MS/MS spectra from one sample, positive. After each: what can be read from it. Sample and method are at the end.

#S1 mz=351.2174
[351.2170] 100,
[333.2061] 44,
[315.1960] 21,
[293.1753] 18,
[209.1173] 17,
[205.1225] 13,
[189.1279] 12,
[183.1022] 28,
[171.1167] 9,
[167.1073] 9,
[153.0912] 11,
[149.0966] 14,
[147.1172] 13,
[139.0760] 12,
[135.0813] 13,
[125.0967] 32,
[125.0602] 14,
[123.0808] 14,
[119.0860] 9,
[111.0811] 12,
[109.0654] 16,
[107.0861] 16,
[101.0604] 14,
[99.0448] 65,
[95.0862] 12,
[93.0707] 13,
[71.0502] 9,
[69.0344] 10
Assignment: Composition C20H31O5+; not identified further. Estimated probability 1.00. It comes off at 2.8 min.

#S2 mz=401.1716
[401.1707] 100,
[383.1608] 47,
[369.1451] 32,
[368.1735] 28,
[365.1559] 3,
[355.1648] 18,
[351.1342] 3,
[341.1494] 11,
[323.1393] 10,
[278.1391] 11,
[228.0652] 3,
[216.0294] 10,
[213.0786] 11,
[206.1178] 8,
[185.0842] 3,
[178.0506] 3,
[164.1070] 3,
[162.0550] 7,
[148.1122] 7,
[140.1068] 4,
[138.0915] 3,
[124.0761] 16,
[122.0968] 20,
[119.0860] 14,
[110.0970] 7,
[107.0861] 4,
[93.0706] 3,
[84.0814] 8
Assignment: C21H25N2O6+; most likely C21H24N2O6 as [M+H]+. No structure assigned. Estimated probability 0.92. It comes off at 2.8 min.

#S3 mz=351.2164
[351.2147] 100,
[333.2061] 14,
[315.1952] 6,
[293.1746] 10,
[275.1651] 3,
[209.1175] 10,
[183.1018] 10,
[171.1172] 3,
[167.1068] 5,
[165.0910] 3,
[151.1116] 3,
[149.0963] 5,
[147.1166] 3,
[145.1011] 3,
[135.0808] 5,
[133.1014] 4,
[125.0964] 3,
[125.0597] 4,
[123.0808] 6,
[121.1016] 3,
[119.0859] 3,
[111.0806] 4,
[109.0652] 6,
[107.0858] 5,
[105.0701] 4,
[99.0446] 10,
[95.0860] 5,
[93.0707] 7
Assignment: Not annotated. It comes off at 2.7 min.

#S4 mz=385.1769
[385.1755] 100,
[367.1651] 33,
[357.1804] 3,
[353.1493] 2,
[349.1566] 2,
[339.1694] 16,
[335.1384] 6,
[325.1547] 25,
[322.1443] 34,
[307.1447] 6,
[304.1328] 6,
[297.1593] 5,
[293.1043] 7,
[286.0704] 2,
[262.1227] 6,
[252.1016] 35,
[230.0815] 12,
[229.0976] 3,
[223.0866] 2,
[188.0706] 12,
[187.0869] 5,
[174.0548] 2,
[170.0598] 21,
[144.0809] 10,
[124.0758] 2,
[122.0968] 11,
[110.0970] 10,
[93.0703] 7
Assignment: C21H25N2O5+; most likely C21H24N2O5 as [M+H]+. No structure assigned. Estimated probability 0.91. It comes off at 2.8 min.

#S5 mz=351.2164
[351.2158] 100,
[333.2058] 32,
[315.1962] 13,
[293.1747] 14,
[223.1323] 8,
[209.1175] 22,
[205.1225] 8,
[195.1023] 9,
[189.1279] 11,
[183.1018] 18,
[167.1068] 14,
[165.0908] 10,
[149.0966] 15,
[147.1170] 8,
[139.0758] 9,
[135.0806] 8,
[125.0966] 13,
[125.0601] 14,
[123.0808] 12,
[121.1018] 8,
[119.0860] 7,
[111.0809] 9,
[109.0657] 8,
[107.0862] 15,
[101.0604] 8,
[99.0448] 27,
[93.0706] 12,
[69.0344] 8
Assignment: Composition C20H31O5+; not identified further. Estimated probability 1.00. It comes off at 2.7 min.

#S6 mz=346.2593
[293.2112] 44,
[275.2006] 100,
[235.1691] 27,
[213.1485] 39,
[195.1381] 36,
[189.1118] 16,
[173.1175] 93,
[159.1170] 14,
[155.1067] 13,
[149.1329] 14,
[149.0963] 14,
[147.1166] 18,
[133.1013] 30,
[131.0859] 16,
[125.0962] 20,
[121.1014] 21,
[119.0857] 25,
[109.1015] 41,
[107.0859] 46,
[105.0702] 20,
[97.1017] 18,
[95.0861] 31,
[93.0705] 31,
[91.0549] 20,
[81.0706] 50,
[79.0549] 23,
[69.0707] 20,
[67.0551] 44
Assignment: C18H36NO5+; most likely C18H32O5 as [M+NH4]+. No structure assigned. Likely class: Fatty Acyls. Estimated probability 0.98. It comes off at 2.7 min.

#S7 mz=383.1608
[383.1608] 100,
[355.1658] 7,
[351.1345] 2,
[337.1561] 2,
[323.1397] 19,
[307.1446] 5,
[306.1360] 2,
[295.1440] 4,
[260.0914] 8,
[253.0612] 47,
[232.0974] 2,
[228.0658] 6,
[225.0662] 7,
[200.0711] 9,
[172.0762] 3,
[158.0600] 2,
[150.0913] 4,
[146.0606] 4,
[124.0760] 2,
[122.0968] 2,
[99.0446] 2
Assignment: Composition C21H23N2O5+; not identified further. Estimated probability 0.99. It comes off at 2.8 min.

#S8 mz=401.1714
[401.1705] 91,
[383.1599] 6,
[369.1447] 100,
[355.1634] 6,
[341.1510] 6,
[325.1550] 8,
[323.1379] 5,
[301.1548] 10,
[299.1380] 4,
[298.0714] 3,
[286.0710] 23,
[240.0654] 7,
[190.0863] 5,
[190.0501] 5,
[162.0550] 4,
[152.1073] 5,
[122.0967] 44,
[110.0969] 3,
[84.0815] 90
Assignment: C21H25N2O6+; most likely C21H24N2O6 as [M+H]+. No structure assigned. Estimated probability 0.84. It comes off at 2.7 min.

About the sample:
Source: Tabernaemontana bovina
Mass spectrometer: Q Exactive
Extract: ethyl acetate (100%)
Method: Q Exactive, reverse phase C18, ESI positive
Material: leaves
Data set: sdiv ecometabolomics toydataset
Keywords: ecometabolomics
MassIVE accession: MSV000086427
